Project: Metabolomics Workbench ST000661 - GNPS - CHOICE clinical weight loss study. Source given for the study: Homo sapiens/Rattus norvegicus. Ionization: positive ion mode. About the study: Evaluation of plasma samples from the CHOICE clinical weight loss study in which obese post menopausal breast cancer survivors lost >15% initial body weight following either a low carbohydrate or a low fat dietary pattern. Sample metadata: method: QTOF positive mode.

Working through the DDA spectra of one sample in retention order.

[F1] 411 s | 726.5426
121.1009:1
135.1151:1
257.2109:1
263.2382:1
266.2826:1
292.2979:1
308.2980:1
337.2723:26 (C21H37O3+)
339.2890:32 (C21H39O3+)
362.2742:1
363.2874:17 (C23H39O3+)
364.2607:6 (C18H39NO4P+)
388.2601:15 (C20H39NO4P+)
390.2760:10 (C20H41NO4P+)
453.3102:1
460.2852:2 (C23H43NO6P+)
462.2957:2 (C23H45NO6P+)
486.2942:1
567.5103:1
577.5154:1
583.6801:1
585.5227:18 (C39H69O3+)
708.5199:1
708.5485:1
724.2288:1
726.5422:100 (C41H77NO7P+ precursor)
Call: Likely formula C41H76NO7P ([M+H]+, ion C41H77NO7P+). Class: Glycerophospholipids. (p = 0.95)

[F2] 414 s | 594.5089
261.2208:6 (C18H29O+)
263.2344:2
285.2416:2
297.2415:34 (C18H33O3+)
299.2581:21 (C18H35O3+)
309.2452:3
335.2581:19 (C21H35O3+)
337.2739:42 (C21H37O3+)
339.2909:2
559.4706:100 (C36H63O4+)
577.4832:21 (C36H65O5+)
594.5068:48 (C36H68NO5+ precursor)
Call: [M+NH4]+ of DG 33:3, C36H64O5 (rule-based lipid annotation).

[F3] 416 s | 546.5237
250.2533:4 (C17H32N+)
252.2695:2
262.2527:60 (C18H32N+)
264.2664:22
280.2635:7 (C18H34NO+)
282.2792:3 (C18H36NO+)
284.2929:2
516.5167:2
528.5152:11 (C36H66NO+)
546.5231:100 (C36H68NO2+ precursor)
Call: The ion is C36H68NO2+. Class: Fatty Acyls. (p = 1.00)

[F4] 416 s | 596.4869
71.0521:1
81.0712:1
95.0870:1
155.1433:3 (C10H19O+)
183.1732:1
245.2244:2
263.2376:8 (C18H31O+)
299.2212:48 (C17H31O4+)
319.2641:2
337.2690:1
379.2837:40 (C23H39O4+)
407.3152:49 (C25H43O4+)
409.3320:1
491.4098:43 (C31H55O4+)
519.4416:19 (C33H59O4+)
561.4763:2
579.4667:2
594.6049:2
596.4880:100 (C35H66NO6+ precursor)
Call: Level 3: TG 32:2 | C35H62O6 | [M+NH4]+.

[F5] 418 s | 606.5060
95.0864:3
119.0888:4
121.1014:2
123.1198:2
131.0865:2
133.1031:4
145.1021:3
147.1156:3
157.1096:3
171.1148:2
177.1637:2
185.1293:2
189.1649:4
201.1643:3
203.1791:9 (C15H23+)
215.1805:3
229.2164:4 (C14H29O2+)
233.1950:6
259.2452:2
263.2342:2
269.2265:11 (C20H29+)
285.2420:100 (C17H33O3+)
287.2374:18 (C20H31O+)
307.2243:5
309.2383:4
337.2723:23 (C21H37O3+)
339.2895:62 (C21H39O3+)
361.2728:17 (C23H37O3+)
571.4717:65 (C37H63O4+)
589.4822:43 (C37H65O5+)
606.5085:75 (C37H68NO5+ precursor)
Call: DG 34:4, C37H64O5, [M+NH4]+; diacylglycerol by its class-specific fragments.

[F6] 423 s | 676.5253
257.2467:2 (C16H33O2+)
266.2829:3 (C18H36N+)
279.2681:2
285.2425:7 (C17H33O3+)
312.2824:2
313.2733:72 (C19H37O3+)
364.2605:27 (C18H39NO4P+)
392.2926:3 (C20H43NO4P+)
436.2794:2
438.2953:2
535.5062:14
658.5179:4
676.5265:100 (C37H75NO7P+ precursor)
Call: Tentative: PE O-32:1 (C37H74NO7P, [M+H]+). Class: ether phosphatidylethanolamine.

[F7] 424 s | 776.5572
133.0997:1
184.0731:7 (C5H15NO4P+)
292.3005:1
361.2720:1
385.2755:6 (C25H37O3+)
386.0850:1
387.2899:33 (C25H39O3+)
390.2770:16
392.2936:3
416.2980:1
510.2988:2 (C27H45NO6P+)
591.5616:1
599.5079:2
601.5204:1
635.5399:9 (C43H71O3+)
733.5086:1
741.5801:1
758.5806:1
774.0988:1
776.5618:100 (C45H79NO7P+ precursor)
Call: The ion is C45H79NO7P+. Class: Glycerophospholipids. (p = 1.00)

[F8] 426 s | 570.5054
83.0834:3
137.1318:3
252.2694:19 (C17H34N+)
264.2701:93 (C18H34N+)
264.7152:2
270.2766:3
271.2278:19 (C16H31O3+)
282.2805:20 (C18H36NO+)
283.2287:5 (C17H31O3+)
285.2443:15 (C17H33O3+)
297.2350:3
299.2599:18 (C18H35O3+)
311.2621:15 (C22H33N+•)
325.2779:13
327.3034:3
339.2899:24 (C21H39O3+)
516.5159:5
535.4703:100 (C34H63O4+)
552.5419:2
553.4883:3
570.5092:22 (C34H68NO5+ precursor)
Call: The ion is C34H68NO5+. Class: Glycerolipids. (p = 1.00)

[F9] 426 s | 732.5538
184.0736:13 (C5H15NO4P+)
311.2581:6 (C19H35O3+)
337.2744:4
435.3149:2
573.4933:3
591.5338:100 (C38H71O4+)
601.5179:3
732.5618:100 (C40H79NO8P+ precursor)
Call: Precursor ion composition C40H79NO8P+; no structure assigned.

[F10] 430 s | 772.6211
124.9996:1
184.0732:28 (C5H15NO4P+)
185.0752:1
264.2688:2 (C18H34N+)
562.5546:1
574.5515:3
592.5692:3 (C38H74NO3+)
629.5491:2 (C41H73O4+)
630.5515:3
631.5552:24
754.6172:8
763.6041:1
770.1678:1
772.6170:100 (C44H87NO7P+ precursor)
Call: ether phosphatidylcholine; PC O-36:2; C44H86NO7P; [M+H]+.

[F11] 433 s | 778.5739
292.2982:2
387.2899:3 (C25H39O3+)
389.3050:58 (C25H41O3+)
390.2767:25 (C20H41NO4P+)
392.2914:1
512.3132:3 (C27H47NO6P+)
637.5547:17 (C43H73O3+)
760.5567:2
778.5745:100 (C45H81NO7P+ precursor)
Call: Likely formula C45H80NO7P ([M+H]+, ion C45H81NO7P+). Class: Glycerophospholipids. (p = 0.99)

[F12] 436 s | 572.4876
71.0870:2
95.0850:2
109.1024:2
123.1198:2
155.1463:4
183.1735:4 (C12H23O+)
211.2059:5 (C14H27O+)
239.2402:3
257.2165:4
299.2208:50 (C17H31O4+)
327.2525:56 (C19H35O4+)
355.2833:72 (C21H39O4+)
383.3171:27 (C23H43O4+)
439.3719:3
467.4073:62 (C29H55O4+)
495.4389:22 (C31H59O4+)
570.6537:2
570.6947:2
572.4861:100 (C33H66NO6+ precursor)
Call: [M+NH4]+ of TG 30:0, C33H62O6 (rule-based lipid annotation). Only the total of carbons and double bonds is known.

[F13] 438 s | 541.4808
239.2382:2
285.2422:34 (C17H33O3+)
312.2919:2
313.2729:43 (C19H37O3+)
523.4717:100 (C33H63O4+)
Call: Likely formula C33H64O5 ([M+H]+, ion C33H65O5+). Class: Glycerolipids. (p = 1.00)

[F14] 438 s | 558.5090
211.2050:3
285.2420:69 (C17H33O3+)
313.2736:76 (C19H37O3+)
523.4713:100 (C33H63O4+)
541.4810:7 (C33H65O5+)
558.5097:17 (C33H68NO5+ precursor)
Call: Fragments are those of a diacylglycerol. Mass fits DG 14:0_16:0, C33H64O5, as [M+NH4]+.

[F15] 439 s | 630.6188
67.0594:1
81.0739:3
109.1022:2 (C8H13+)
135.1175:1
149.1309:2
252.2618:2
264.2677:48 (C18H34N+)
265.2519:2 (C18H33O+)
268.2701:1
282.2760:9
282.3130:2
288.2395:1
293.2069:4
296.2369:2
300.2686:2
331.2630:5 (C22H35O2+)
337.2744:1
342.3037:2
342.3175:2
402.3400:2
489.3578:1
600.6008:5
612.4617:6
612.6024:7
612.6347:3
630.6164:100 (C42H80NO2+ precursor)
Call: Cer 18:1;O2/24:1, C42H81NO3, [M+H-H2O]+; ceramide by its class-specific fragments.

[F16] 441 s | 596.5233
263.2382:4
299.2581:42 (C18H35O3+)
337.2737:38 (C21H37O3+)
561.4886:100 (C36H65O4+)
579.4970:4 (C36H67O5+)
596.5225:26 (C36H70NO5+ precursor)
Call: DG 15:0_18:2, C36H66O5, [M+NH4]+; diacylglycerol by its class-specific fragments.

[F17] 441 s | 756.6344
252.2683:2
264.2685:37 (C18H34N+)
282.2795:4 (C18H36NO+)
339.2890:2
546.5621:3
558.5605:12 (C38H72NO+)
560.5755:3
576.5690:46 (C38H74NO2+)
594.5814:5 (C38H76NO3+)
614.5502:2
615.5629:18
738.6228:100 (C44H84NO7+)
Call: Head-group and chain ions give hexosylceramide: HexCer 18:1;O2/20:0, C44H85NO8, [M+H]+. Double-bond positions are not determined.

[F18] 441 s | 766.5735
184.0719:2
280.2974:2
293.2845:1
361.2717:1
378.2763:19 (C19H41NO4P+)
389.3042:46 (C25H41O3+)
449.3240:1
452.3168:1
475.3380:1
493.3480:1
510.3790:1
512.3135:3 (C27H47NO6P+)
551.5001:2
573.4882:1
575.5030:1
577.5172:13 (C37H69O4+)
625.5535:11 (C42H73O3+)
731.5762:1
748.6060:9
766.5760:100 (C44H81NO7P+ precursor)
Call: The ion is C44H81NO7P+. Class: Glycerophospholipids. (p = 0.99)
